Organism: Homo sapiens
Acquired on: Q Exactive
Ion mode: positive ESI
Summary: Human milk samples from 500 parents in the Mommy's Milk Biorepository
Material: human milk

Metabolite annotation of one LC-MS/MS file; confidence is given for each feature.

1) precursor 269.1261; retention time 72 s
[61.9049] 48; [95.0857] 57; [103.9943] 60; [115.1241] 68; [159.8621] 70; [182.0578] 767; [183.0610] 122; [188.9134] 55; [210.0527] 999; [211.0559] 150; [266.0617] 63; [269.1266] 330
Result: The ion is C14H18N2NaO2+. This ion alone may not settle the call.

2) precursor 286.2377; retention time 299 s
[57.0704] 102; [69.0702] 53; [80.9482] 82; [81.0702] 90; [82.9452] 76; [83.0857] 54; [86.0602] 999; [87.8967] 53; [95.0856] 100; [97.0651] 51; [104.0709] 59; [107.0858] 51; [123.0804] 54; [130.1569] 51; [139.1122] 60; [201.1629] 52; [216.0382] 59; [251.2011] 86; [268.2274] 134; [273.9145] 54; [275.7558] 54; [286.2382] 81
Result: Fragment formulas: 268.2274 C16H30NO2+, 86.0602 C4H8NO+. C16H32NO3+; most likely C16H31NO3 as [M+H]+. No structure assigned.

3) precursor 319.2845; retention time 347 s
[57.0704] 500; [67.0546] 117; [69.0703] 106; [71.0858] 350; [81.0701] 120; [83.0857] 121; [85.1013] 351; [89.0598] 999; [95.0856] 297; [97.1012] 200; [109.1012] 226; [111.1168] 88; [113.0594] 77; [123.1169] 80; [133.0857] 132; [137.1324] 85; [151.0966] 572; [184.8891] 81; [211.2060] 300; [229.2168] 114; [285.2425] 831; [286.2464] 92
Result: Main product ions: 285.2425 C17H33O3+, 109.1012 C8H13+, 95.0856 C7H11+, 85.1013 C6H13+, 71.0858 C5H11+, 57.0704 C4H9+. Level 3: related to MG 14:0, with +CH4 (+16.0313 Da). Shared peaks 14, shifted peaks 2. Likely C18H38O4, observed as [M+H]+. The link is tentative.

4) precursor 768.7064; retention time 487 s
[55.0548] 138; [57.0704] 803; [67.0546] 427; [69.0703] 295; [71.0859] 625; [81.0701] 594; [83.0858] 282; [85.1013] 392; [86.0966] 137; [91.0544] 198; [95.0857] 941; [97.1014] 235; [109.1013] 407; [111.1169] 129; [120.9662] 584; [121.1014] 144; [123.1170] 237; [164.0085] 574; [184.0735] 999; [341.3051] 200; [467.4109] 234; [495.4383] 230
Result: Fragments: 95.0857 C7H11+, 57.0704 C4H9+. Precursor ion composition C47H94NO6+; no structure assigned.
